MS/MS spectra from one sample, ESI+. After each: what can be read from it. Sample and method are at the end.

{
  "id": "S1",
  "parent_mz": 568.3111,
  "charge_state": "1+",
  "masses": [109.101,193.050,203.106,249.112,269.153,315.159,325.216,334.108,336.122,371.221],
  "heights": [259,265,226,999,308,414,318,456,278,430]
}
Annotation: Ion C29H46NO10+, likely [M+NH4]+ of C29H42O10; structure open. Confidence 0.99. CE 27.5.
Peak formulas, by exact mass: 109.101 C8H13+; 193.050 C10H9O4+; 203.106 C13H15O2+; 249.112 C14H17O4+; 269.153 C18H21O2+; 315.159 C19H23O4+; 325.216 C22H29O2+; 336.122 C17H20O7+•; 371.221 C23H31O4+

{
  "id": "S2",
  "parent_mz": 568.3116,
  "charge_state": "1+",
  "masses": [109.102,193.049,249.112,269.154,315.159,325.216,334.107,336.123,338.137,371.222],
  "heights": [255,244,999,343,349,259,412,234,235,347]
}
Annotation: Ion C29H46NO10+, likely [M+NH4]+ of C29H42O10; structure open. Confidence 0.99. CE 27.5.
Peak formulas, by exact mass: 109.102 C8H13+; 193.049 C10H9O4+; 249.112 C14H17O4+; 269.154 C18H21O2+; 315.159 C19H23O4+; 325.216 C22H29O2+; 338.137 C17H22O7+•; 371.222 C23H31O4+

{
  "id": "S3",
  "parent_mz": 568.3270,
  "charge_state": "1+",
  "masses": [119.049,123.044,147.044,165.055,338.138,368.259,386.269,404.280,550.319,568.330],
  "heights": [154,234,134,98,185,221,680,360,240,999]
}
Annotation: Tentative composition C33H46NO7+. Confidence 0.88. CE 27.5.
Peak formulas, by exact mass: 119.049 C8H7O+; 123.044 C7H7O2+; 147.044 C9H7O2+; 165.055 C9H9O3+; 338.138 C20H20NO4+; 368.259 C24H34NO2+; 386.269 C24H36NO3+; 404.280 C24H38NO4+; 550.319 C33H44NO6+ loss of H2O; 568.330 C33H46NO7+ precursor

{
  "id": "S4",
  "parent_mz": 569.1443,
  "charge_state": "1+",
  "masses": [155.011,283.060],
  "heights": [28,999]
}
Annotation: The ion is C32H25O10+. Confidence 0.93. CE 27.5.
Peak formulas, by exact mass: 283.060 C16H11O5+
Candidates, with the chance of each: Taiwanhomoflavone B, COc1cc2oc(-c3ccc(O)cc3)cc(=O)c2c(O)c1Oc1ccc(C2CC(=O)c3c(cc(O)c(C)c3O)O2)cc1 as [M+H]+, p=0.07; ascomlactone A, COc1cc(O)c2c(c1)C(O)C(c1cc(OC)cc3oc4cc(C)cc(O)c4c(=O)c13)OC(=O)c1c(O)cc(C)cc1O2 as [M+H-H2O]+, p=0.03; none of these, p=0.90

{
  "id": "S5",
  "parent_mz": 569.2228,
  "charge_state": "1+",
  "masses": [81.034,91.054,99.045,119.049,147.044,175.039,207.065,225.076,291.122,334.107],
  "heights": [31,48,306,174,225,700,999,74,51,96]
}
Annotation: The ion is C27H37O13+. Confidence 0.98. CE 27.5.
Peak formulas, by exact mass: 91.054 C7H7+; 99.045 C5H7O2+; 119.049 C8H7O+; 147.044 C9H7O2+; 175.039 C10H7O3+; 207.065 C11H11O4+; 225.076 C11H13O5+; 291.122 C16H19O5+

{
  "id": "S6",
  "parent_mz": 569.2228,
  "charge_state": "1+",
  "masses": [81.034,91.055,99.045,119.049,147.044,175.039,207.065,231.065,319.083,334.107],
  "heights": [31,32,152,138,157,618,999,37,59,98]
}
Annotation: The ion is C27H37O13+. Confidence 0.98. CE 27.5.
Peak formulas, by exact mass: 99.045 C5H7O2+; 119.049 C8H7O+; 147.044 C9H7O2+; 175.039 C10H7O3+; 207.065 C11H11O4+

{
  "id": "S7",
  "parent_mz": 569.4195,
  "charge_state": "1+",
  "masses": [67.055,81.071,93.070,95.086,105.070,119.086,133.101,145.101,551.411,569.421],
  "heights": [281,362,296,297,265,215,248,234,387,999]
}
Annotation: The ion is C36H57O5+. Confidence 0.98. CE 27.5.
Peak formulas, by exact mass: 67.055 C5H7+; 81.071 C6H9+; 93.070 C7H9+; 95.086 C7H11+; 105.070 C8H9+; 119.086 C9H11+; 133.101 C10H13+; 145.101 C11H13+; 551.411 C36H55O4+ loss of H2O; 569.421 C36H57O5+ precursor

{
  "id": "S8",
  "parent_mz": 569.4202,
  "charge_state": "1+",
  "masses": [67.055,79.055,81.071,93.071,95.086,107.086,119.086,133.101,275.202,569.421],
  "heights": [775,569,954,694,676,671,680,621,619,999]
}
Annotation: The ion is C36H57O5+. Confidence 0.93. CE 27.5.
Peak formulas, by exact mass: 67.055 C5H7+; 79.055 C6H7+; 81.071 C6H9+; 93.071 C7H9+; 95.086 C7H11+; 107.086 C8H11+; 119.086 C9H11+; 133.101 C10H13+; 275.202 C18H27O2+; 569.421 C36H57O5+ precursor

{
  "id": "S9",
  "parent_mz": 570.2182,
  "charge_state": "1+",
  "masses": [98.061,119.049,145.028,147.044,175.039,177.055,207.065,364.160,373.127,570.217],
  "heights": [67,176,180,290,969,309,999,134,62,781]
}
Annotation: The ion is C26H36NO13+. Confidence 0.99. CE 27.5.
Peak formulas, by exact mass: 119.049 C8H7O+; 145.028 C9H5O2+; 147.044 C9H7O2+; 175.039 C10H7O3+; 177.055 C10H9O3+; 207.065 C11H11O4+; 364.160 C15H26NO9+; 373.127 C20H21O7+; 570.217 C26H36NO13+ precursor

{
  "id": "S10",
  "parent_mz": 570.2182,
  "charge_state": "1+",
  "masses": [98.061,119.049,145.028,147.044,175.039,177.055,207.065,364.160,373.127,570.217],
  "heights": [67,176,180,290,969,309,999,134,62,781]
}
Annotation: The ion is C26H36NO13+. Confidence 0.99. CE 27.5.
Peak formulas, by exact mass: 119.049 C8H7O+; 145.028 C9H5O2+; 147.044 C9H7O2+; 175.039 C10H7O3+; 177.055 C10H9O3+; 207.065 C11H11O4+; 364.160 C15H26NO9+; 373.127 C20H21O7+; 570.217 C26H36NO13+ precursor

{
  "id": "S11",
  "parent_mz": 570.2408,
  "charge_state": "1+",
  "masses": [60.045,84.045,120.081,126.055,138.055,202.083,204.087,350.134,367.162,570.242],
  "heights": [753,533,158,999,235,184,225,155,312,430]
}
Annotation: Ion C24H36N5O11+, likely [M+H]+ of C24H35N5O11; structure open. Confidence 0.99. CE 27.5.
Peak formulas, by exact mass: 60.045 C2H6NO+; 84.045 C4H6NO+; 120.081 C8H10N+; 126.055 C6H8NO2+; 138.055 C7H8NO2+; 202.083 C7H12N3O4+; 204.087 C8H14NO5+; 350.134 C16H20N3O6+; 367.162 C16H23N4O6+; 570.242 C24H36N5O11+ precursor
Candidates for C24H35N5O11 [M+H]+, with the chance of each: CC(=O)NC1C(NC(=O)CC(NC(=O)C(N)CO)C(=O)NC(Cc2ccccc2)C(=O)O)OC(CO)C(O)C1O (in silico), p=0.12; none of these, p=0.88

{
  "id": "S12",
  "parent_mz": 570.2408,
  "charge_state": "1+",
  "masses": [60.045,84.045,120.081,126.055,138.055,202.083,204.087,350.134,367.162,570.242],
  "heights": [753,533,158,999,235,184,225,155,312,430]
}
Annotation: Ion C24H36N5O11+, likely [M+H]+ of C24H35N5O11; structure open. Confidence 0.99. CE 27.5.
Peak formulas, by exact mass: 60.045 C2H6NO+; 84.045 C4H6NO+; 120.081 C8H10N+; 126.055 C6H8NO2+; 138.055 C7H8NO2+; 202.083 C7H12N3O4+; 204.087 C8H14NO5+; 350.134 C16H20N3O6+; 367.162 C16H23N4O6+; 570.242 C24H36N5O11+ precursor
Candidates for C24H35N5O11 [M+H]+, with the chance of each: CC(=O)NC1C(NC(=O)CC(NC(=O)C(N)CO)C(=O)NC(Cc2ccccc2)C(=O)O)OC(CO)C(O)C1O (in silico), p=0.12; none of these, p=0.88

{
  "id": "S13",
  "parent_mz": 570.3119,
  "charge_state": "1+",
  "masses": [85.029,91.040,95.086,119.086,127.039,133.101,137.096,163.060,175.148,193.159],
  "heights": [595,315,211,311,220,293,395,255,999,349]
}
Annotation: Ion C25H48NO13+, likely [M+NH4]+ of C25H44O13; structure open. Confidence 0.95. CE 27.5.
Peak formulas, by exact mass: 85.029 C4H5O2+; 91.040 C3H7O3+; 95.086 C7H11+; 119.086 C9H11+; 127.039 C6H7O3+; 133.101 C10H13+; 137.096 C9H13O+; 163.060 C6H11O5+; 175.148 C13H19+; 193.159 C13H21O+

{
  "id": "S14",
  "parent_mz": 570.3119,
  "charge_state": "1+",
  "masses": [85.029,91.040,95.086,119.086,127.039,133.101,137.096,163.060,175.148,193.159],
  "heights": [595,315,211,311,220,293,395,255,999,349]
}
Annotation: Ion C25H48NO13+, likely [M+NH4]+ of C25H44O13; structure open. Confidence 0.95. CE 27.5.
Peak formulas, by exact mass: 85.029 C4H5O2+; 91.040 C3H7O3+; 95.086 C7H11+; 119.086 C9H11+; 127.039 C6H7O3+; 133.101 C10H13+; 137.096 C9H13O+; 163.060 C6H11O5+; 175.148 C13H19+; 193.159 C13H21O+

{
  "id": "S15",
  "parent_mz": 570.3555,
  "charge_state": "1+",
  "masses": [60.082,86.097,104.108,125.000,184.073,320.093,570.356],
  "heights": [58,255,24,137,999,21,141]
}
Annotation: LPC 22:5, C30H52NO7P, [M+H]+; lysophosphatidylcholine by its class-specific fragments. CE 27.5.
Peak formulas, by exact mass: 60.082 C3H10N+; 86.097 C5H12N+; 125.000 C2H6O4P+; 184.073 C5H15NO4P+; 570.356 C30H53NO7P+ precursor

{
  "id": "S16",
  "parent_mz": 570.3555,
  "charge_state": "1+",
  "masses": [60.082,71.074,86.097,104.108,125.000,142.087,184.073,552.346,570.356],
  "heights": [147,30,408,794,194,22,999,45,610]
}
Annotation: Fragments are those of a lysophosphatidylcholine. Mass fits LPC 22:5, C30H52NO7P, as [M+H]+. CE 27.5.
Peak formulas, by exact mass: 60.082 C3H10N+; 86.097 C5H12N+; 104.108 C5H14NO+; 125.000 C2H6O4P+; 184.073 C5H15NO4P+; 552.346 C30H51NO6P+ loss of H2O; 570.356 C30H53NO7P+ precursor

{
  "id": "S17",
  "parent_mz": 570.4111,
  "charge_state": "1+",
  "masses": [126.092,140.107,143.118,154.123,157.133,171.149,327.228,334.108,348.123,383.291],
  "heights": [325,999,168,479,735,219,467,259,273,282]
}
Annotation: The ion is C30H56N3O7+. Confidence 0.92. CE 27.5.
Peak formulas, by exact mass: 126.092 C7H12NO+; 140.107 C8H14NO+; 143.118 C7H15N2O+; 154.123 C9H16NO+; 157.133 C8H17N2O+; 171.149 C9H19N2O+; 327.228 C17H31N2O4+; 383.291 C21H39N2O4+

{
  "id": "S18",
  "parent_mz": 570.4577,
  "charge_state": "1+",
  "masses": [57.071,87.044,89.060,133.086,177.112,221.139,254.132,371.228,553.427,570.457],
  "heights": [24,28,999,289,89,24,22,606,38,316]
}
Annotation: Ion C29H64NO9+, likely [M+NH4]+ of C29H60O9; structure open. Confidence 0.94. CE 27.5.
Peak formulas, by exact mass: 89.060 C4H9O2+; 133.086 C6H13O3+; 177.112 C8H17O4+; 371.228 C16H35O9+; 570.457 C29H64NO9+ precursor
Candidates for C29H60O9 [M+NH4]+, with the chance of each: CCCCCCCCCCCC(C)OCCOCCOCCOCCOCCOCCOCCOCCO, p=0.26; CCCCCCCCCCCCCOCCOCCOCCOCCOCCOCCOCCOCCO, p=0.14; CCCCCCCCCCC(CC)OCCOCCOCCOCCOCCOCCOCCOCCO (in silico), p=0.04; CCCCCCC(CCCCCC)OCCOCCOCCOCCOCCOCCOCCOCCO (in silico), p=0.03; none of these, p=0.53

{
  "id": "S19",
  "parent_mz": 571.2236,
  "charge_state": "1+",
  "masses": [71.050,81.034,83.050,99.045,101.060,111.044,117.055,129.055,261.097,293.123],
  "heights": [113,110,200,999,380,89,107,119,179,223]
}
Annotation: Tentative composition C23H39O16+. Confidence 0.81. CE 27.5.
Peak formulas, by exact mass: 71.050 C4H7O+; 81.034 C5H5O+; 83.050 C5H7O+; 99.045 C5H7O2+; 101.060 C5H9O2+; 111.044 C6H7O2+; 117.055 C5H9O3+; 129.055 C6H9O3+; 261.097 C11H17O7+; 293.123 C12H21O8+

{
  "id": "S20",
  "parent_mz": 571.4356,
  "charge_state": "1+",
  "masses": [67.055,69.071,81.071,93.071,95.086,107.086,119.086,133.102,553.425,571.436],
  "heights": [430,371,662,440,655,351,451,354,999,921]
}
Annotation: The ion is C36H59O5+. Confidence 0.96. CE 27.5.
Peak formulas, by exact mass: 67.055 C5H7+; 69.071 C5H9+; 81.071 C6H9+; 93.071 C7H9+; 95.086 C7H11+; 107.086 C8H11+; 119.086 C9H11+; 133.102 C10H13+; 553.425 C36H57O4+ loss of H2O; 571.436 C36H59O5+ precursor

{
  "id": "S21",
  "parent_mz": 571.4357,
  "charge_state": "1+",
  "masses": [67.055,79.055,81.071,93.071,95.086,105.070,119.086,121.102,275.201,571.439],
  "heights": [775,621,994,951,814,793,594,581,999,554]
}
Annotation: The ion is C36H59O5+. Confidence 0.95. CE 27.5.
Peak formulas, by exact mass: 67.055 C5H7+; 79.055 C6H7+; 81.071 C6H9+; 93.071 C7H9+; 95.086 C7H11+; 105.070 C8H9+; 119.086 C9H11+; 121.102 C9H13+; 275.201 C18H27O2+; 571.439 C36H59O5+ precursor

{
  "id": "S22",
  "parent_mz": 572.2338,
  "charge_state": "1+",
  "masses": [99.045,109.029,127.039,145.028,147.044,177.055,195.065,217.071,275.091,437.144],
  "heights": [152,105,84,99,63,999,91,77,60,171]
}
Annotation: Ion C26H38NO13+, likely [M+NH4]+ of C26H34O13; structure open. Confidence 0.96. CE 27.5.
Peak formulas, by exact mass: 99.045 C5H7O2+; 109.029 C6H5O2+; 127.039 C6H7O3+; 145.028 C9H5O2+; 147.044 C9H7O2+; 177.055 C10H9O3+; 195.065 C10H11O4+; 217.071 C9H13O6+; 275.091 C15H15O5+; 437.144 C21H25O10+

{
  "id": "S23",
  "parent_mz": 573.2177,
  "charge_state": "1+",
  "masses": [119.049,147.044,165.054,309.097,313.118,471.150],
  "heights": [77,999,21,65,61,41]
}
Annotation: Ion C26H37O14+, likely [M+H]+ of C26H36O14; structure open. Confidence 0.95. CE 27.5.
Peak formulas, by exact mass: 119.049 C8H7O+; 147.044 C9H7O2+; 309.097 C15H17O7+; 471.150 C21H27O12+

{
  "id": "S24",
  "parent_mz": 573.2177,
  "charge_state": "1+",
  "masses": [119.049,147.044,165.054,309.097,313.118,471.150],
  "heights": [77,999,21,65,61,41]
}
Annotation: Ion C26H37O14+, likely [M+H]+ of C26H36O14; structure open. Confidence 0.95. CE 27.5.
Peak formulas, by exact mass: 119.049 C8H7O+; 147.044 C9H7O2+; 309.097 C15H17O7+; 471.150 C21H27O12+

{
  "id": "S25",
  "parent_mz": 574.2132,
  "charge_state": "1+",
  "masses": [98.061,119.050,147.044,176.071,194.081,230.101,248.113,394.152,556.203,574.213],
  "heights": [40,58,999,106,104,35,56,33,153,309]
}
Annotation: Ion C25H36NO14+, likely [M+H]+ of C25H35NO14; structure open. Confidence 0.99. CE 27.5.
Peak formulas, by exact mass: 98.061 C5H8NO+; 119.050 C8H7O+; 147.044 C9H7O2+; 176.071 C10H10NO2+; 194.081 C10H12NO3+; 248.113 C10H18NO6+; 556.203 C25H34NO13+ loss of H2O; 574.213 C25H36NO14+ precursor

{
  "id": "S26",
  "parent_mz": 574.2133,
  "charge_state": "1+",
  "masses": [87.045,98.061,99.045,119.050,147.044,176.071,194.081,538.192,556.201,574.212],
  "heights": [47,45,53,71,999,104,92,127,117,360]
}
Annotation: The ion is C25H36NO14+. Confidence 1.00. CE 27.5.
Peak formulas, by exact mass: 87.045 C4H7O2+; 98.061 C5H8NO+; 99.045 C5H7O2+; 119.050 C8H7O+; 147.044 C9H7O2+; 176.071 C10H10NO2+; 194.081 C10H12NO3+; 538.192 C25H32NO12+ loss of 2 H2O; 556.201 C25H34NO13+ loss of H2O; 574.212 C25H36NO14+ precursor

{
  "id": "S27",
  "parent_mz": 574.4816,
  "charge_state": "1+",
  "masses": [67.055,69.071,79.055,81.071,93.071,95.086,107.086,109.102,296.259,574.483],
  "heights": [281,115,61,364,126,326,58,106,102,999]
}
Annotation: The ion is C36H64NO4+. Confidence 0.97. CE 27.5.
Peak formulas, by exact mass: 67.055 C5H7+; 69.071 C5H9+; 79.055 C6H7+; 81.071 C6H9+; 93.071 C7H9+; 95.086 C7H11+; 107.086 C8H11+; 109.102 C8H13+; 296.259 C18H34NO2+; 574.483 C36H64NO4+ precursor

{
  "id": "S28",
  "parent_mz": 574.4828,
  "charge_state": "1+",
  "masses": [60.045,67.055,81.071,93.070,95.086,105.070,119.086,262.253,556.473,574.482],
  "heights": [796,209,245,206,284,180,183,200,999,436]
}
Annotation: The ion is C36H64NO4+. Confidence 1.00. CE 27.5.
Peak formulas, by exact mass: 60.045 C2H6NO+; 67.055 C5H7+; 81.071 C6H9+; 93.070 C7H9+; 95.086 C7H11+; 105.070 C8H9+; 119.086 C9H11+; 262.253 C18H32N+; 556.473 C36H62NO3+ loss of H2O; 574.482 C36H64NO4+ precursor

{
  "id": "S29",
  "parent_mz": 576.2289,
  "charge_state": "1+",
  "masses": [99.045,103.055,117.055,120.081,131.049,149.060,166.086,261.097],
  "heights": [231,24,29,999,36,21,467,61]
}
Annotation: Tentative composition C25H38NO14+. Confidence 0.52. CE 27.5.
Peak formulas, by exact mass: 99.045 C5H7O2+; 120.081 C8H10N+; 166.086 C9H12NO2+; 261.097 C11H17O7+

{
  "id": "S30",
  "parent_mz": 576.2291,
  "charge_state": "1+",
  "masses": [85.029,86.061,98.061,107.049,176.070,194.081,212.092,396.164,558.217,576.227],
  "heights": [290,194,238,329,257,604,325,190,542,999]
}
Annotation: Tentative composition C25H38NO14+. Confidence 0.84. CE 27.5.
Peak formulas, by exact mass: 85.029 C4H5O2+; 86.061 C4H8NO+; 98.061 C5H8NO+; 107.049 C7H7O+; 176.070 C10H10NO2+; 194.081 C10H12NO3+; 212.092 C10H14NO4+; 396.164 C19H26NO8+; 558.217 C25H36NO13+ loss of H2O; 576.227 C25H38NO14+ precursor

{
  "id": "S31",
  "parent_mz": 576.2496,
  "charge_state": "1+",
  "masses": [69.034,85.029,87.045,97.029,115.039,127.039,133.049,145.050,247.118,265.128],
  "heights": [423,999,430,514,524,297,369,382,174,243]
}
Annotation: Ion C22H42NO16+, likely [M+NH4]+ of C22H38O16; structure open. Confidence 0.95. CE 27.5.
Peak formulas, by exact mass: 69.034 C4H5O+; 85.029 C4H5O2+; 87.045 C4H7O2+; 97.029 C5H5O2+; 115.039 C5H7O3+; 127.039 C6H7O3+; 133.049 C5H9O4+; 145.050 C6H9O4+; 247.118 C11H19O6+; 265.128 C11H21O7+

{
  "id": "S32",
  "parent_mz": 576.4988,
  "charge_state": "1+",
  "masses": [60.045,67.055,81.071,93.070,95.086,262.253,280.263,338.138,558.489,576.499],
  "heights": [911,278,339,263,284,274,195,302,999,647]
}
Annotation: The ion is C36H66NO4+. Confidence 0.92. CE 27.5.
Peak formulas, by exact mass: 60.045 C2H6NO+; 67.055 C5H7+; 81.071 C6H9+; 93.070 C7H9+; 95.086 C7H11+; 262.253 C18H32N+; 280.263 C18H34NO+; 558.489 C36H64NO3+ loss of H2O; 576.499 C36H66NO4+ precursor

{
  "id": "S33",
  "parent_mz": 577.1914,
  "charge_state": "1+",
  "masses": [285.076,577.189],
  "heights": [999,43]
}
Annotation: The ion is C28H33O13+. Confidence 1.00. CE 27.5.
Peak formulas, by exact mass: 285.076 C16H13O5+; 577.189 C28H33O13+ precursor

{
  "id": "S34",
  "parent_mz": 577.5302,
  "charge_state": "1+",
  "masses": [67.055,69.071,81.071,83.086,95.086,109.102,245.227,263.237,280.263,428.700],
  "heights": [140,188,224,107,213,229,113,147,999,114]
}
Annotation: Tentative composition C36H69N2O3+. Confidence 0.54. CE 27.5.
Peak formulas, by exact mass: 67.055 C5H7+; 69.071 C5H9+; 81.071 C6H9+; 83.086 C6H11+; 95.086 C7H11+; 109.102 C8H13+; 245.227 C18H29+; 263.237 C18H31O+; 280.263 C18H34NO+

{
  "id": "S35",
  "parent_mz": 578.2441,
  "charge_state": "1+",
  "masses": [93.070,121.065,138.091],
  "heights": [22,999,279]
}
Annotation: Level 4: C25H40NO14+. CE 27.5.
Peak formulas, by exact mass: 121.065 C8H9O+

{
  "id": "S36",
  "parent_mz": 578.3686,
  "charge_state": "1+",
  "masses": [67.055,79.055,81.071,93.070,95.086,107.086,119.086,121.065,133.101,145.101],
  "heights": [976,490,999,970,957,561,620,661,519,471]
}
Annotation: Ion C32H52NO8+, likely [M+NH4]+ of C32H48O8; structure open. Confidence 0.91. CE 27.5.
Peak formulas, by exact mass: 67.055 C5H7+; 79.055 C6H7+; 81.071 C6H9+; 93.070 C7H9+; 95.086 C7H11+; 107.086 C8H11+; 119.086 C9H11+; 121.065 C8H9O+; 133.101 C10H13+; 145.101 C11H13+

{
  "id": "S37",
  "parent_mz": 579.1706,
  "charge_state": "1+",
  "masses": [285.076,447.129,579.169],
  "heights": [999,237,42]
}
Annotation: The ion is C27H31O14+. Confidence 1.00. CE 27.5.
Peak formulas, by exact mass: 285.076 C16H13O5+; 447.129 C22H23O10+; 579.169 C27H31O14+ precursor
Candidates for C27H30O14 [M+H]+, with the chance of each: COc1ccc(-c2cc(=O)c3c(OC4OC(COC5OCC(O)C(O)C5O)C(O)C(O)C4O)cc(O)cc3o2)cc1, p=0.28; Cc1ccc(-c2cc(=O)c3c(O)cc(OC4OC(COC5OCC(O)(CO)C5O)C(O)C(O)C4O)cc3o2)cc1O, p=0.09; COc1ccc(-c2coc3cc(OC4OC(CO)C(O)C(O)C4OC4OCC(O)(CO)C4O)cc(O)c3c2=O)cc1, p=0.07; COc1cc(O)c2c(=O)c(-c3ccc(OC4OC(COC5OCC(O)(CO)C5O)C(O)C(O)C4O)cc3)coc2c1, p=0.05; Lanceolarin, COc1ccc(-c2coc3cc(OC4OC(COC5OCC(O)(CO)C5O)C(O)C(O)C4O)cc(O)c3c2=O)cc1, p=0.05; none of these, p=0.46

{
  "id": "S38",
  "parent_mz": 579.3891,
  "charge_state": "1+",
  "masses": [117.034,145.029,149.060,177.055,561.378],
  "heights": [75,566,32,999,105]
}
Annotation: Ion C33H55O8+, likely [M+H]+ of C33H54O8; structure open. Confidence 0.99. CE 27.5.
Peak formulas, by exact mass: 117.034 C8H5O+; 145.029 C9H5O2+; 177.055 C10H9O3+; 561.378 C33H53O7+ loss of H2O
Candidates for C33H54O8 [M+H]+, with the chance of each: COc1cc(C=CC(=O)OCCCCCCCCCCCCCCCCCCCC(=O)OCC(O)CO)ccc1O (in silico), p=0.20; none of these, p=0.80

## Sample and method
Source given for the study: Coptis chinensis
Mass spectrometer: Q Exactive
Study: Reference metabolome of Coptis chinensis, several tissues, redundant spectra removed
